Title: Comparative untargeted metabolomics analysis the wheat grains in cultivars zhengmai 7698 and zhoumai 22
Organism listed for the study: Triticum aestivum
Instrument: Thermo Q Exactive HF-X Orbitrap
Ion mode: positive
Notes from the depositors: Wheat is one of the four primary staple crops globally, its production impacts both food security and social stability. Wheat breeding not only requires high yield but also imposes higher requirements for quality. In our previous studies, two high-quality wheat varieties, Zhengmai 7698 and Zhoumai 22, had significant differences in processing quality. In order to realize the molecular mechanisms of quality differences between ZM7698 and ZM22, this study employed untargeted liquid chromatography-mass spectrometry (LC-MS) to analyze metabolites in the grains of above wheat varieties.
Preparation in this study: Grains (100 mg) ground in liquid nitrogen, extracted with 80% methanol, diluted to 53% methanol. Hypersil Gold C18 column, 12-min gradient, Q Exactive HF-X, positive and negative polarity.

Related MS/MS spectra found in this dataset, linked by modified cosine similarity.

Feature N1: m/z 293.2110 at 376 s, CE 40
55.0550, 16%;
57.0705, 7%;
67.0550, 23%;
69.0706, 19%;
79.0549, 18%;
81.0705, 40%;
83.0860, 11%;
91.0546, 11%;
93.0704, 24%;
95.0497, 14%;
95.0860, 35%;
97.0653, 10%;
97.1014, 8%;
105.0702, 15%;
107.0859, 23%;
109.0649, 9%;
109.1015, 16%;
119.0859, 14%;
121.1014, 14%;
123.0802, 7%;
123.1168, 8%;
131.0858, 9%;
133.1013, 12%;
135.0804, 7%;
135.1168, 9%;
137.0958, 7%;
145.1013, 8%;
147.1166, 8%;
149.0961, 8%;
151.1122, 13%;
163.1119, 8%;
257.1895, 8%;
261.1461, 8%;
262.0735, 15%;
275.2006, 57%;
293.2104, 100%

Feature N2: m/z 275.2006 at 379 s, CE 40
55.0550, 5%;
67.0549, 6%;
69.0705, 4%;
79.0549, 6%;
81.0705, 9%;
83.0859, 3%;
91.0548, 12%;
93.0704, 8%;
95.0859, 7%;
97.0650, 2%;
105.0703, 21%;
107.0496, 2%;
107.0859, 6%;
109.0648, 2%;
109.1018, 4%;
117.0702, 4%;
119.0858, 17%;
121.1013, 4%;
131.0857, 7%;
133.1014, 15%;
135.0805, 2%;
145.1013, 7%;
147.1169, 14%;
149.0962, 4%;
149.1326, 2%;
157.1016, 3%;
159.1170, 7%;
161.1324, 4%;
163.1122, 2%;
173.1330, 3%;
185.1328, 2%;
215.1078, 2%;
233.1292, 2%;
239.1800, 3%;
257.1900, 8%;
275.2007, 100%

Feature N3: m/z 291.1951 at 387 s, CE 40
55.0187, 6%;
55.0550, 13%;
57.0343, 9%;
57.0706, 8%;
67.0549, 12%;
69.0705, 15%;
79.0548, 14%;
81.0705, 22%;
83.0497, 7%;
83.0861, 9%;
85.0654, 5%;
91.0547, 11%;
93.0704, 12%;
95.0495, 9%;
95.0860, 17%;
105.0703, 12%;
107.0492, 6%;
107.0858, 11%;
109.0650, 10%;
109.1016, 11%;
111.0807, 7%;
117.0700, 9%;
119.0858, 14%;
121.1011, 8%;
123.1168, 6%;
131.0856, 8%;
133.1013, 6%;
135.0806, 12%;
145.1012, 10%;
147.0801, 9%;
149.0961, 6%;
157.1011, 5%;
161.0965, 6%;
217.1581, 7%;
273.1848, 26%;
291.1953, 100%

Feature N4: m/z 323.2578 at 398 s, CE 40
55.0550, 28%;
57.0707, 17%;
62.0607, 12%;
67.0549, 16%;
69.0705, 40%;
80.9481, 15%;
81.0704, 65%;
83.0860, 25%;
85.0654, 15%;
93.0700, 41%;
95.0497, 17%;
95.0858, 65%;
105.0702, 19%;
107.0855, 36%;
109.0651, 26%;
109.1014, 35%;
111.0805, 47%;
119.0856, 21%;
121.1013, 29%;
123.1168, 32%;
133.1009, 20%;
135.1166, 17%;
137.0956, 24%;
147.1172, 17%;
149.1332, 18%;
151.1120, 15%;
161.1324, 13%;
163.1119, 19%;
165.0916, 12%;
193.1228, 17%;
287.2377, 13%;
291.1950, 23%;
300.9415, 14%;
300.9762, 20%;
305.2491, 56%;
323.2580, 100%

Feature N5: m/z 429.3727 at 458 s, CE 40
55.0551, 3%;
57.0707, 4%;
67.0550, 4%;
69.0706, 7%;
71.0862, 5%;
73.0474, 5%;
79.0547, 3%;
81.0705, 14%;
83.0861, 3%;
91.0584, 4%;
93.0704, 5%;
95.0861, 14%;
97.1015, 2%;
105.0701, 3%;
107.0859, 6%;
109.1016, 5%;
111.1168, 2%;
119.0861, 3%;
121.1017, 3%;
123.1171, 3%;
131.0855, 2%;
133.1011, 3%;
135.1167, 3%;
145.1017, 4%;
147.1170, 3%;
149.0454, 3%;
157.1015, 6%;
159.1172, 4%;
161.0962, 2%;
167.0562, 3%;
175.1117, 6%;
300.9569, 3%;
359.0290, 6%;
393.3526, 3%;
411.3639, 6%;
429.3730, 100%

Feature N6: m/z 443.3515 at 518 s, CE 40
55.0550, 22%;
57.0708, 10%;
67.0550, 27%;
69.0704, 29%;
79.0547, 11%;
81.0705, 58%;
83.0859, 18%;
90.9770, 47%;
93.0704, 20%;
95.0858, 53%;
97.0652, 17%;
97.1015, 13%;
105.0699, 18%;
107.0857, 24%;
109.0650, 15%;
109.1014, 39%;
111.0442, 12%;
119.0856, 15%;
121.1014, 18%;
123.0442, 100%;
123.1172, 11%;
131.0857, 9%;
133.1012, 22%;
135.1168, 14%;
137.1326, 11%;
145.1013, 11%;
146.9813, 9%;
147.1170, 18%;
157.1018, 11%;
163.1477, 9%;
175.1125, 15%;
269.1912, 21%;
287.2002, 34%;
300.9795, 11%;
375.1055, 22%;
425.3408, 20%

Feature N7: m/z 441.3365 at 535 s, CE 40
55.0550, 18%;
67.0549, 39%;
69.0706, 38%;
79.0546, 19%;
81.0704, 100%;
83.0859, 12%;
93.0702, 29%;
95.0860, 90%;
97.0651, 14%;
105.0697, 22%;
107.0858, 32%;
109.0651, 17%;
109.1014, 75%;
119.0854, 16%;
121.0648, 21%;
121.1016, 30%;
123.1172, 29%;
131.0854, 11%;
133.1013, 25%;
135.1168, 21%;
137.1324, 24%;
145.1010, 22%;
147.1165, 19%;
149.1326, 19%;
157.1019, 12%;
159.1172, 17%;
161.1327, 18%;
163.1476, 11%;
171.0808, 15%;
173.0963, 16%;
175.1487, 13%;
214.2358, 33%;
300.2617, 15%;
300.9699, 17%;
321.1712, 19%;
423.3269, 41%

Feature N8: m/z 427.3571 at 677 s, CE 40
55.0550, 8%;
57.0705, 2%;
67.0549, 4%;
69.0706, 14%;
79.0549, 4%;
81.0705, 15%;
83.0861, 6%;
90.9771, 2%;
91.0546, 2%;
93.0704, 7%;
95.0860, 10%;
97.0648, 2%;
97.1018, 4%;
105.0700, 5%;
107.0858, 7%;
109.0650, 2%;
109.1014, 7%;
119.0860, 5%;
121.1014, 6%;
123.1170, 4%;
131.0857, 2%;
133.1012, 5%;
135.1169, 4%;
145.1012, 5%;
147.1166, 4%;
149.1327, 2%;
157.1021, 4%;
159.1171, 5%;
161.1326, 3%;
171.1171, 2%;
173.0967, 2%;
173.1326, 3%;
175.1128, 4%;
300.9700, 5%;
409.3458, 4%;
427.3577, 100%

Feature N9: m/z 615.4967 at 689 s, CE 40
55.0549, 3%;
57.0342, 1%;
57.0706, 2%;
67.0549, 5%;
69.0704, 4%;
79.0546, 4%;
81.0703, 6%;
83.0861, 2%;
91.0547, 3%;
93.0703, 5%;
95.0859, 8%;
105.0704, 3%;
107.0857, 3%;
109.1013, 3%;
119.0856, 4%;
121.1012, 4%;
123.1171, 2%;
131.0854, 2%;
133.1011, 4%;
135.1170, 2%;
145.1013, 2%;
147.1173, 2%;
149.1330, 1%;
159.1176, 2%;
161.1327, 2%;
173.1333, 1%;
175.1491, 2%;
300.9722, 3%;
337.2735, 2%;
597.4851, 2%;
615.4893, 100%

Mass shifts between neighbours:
N9 - N8: 188.1396 (+C10H20O3)
N9 - N7: 174.1602 (+C10H22O2)
N5 - N8: 2.0157 (+H2)
N8 - N2: 152.1565 (+C11H20)
N6 - N8: 15.9944 (+O)
N3 - N2: 15.9945 (+O)
N1 - N3: 2.0159 (+H2)
N4 - N1: 30.0468 (+C2H6)

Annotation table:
N9: C39H67O5+; most likely C39H66O5 as [M+H]+. No structure assigned.
N8: Ion formula C29H47O2+; adduct and structure open. Likely class: Steroids and steroid derivatives.
N7: Ion formula C29H45O3+; adduct and structure open.
N5: Ion formula C29H49O2+; adduct and structure open.
N2: Ion formula C18H27O2+; adduct and structure open.
N6: Ion formula C29H47O3+; adduct and structure open.
N3: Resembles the [M+H-H2O]+ spectrum of FA 18:3;O2 (m/z 293.2111); the precursor differs by -H2. That gives C18H27O3+. The scaffold is a hypothesis.
N1: Peaks explained: 275.2006 C18H27O2+, 107.0859 C8H11+, 95.0860 C7H11+, 93.0704 C7H9+, 81.0705 C6H9+, 67.0550 C5H7+. Ion formula C18H29O3+; adduct and structure open.
N4: Fragments: 305.2491 C20H33O2+, 95.0858 C7H11+, 81.0704 C6H9+. Ion formula C20H35O3+; adduct and structure open.
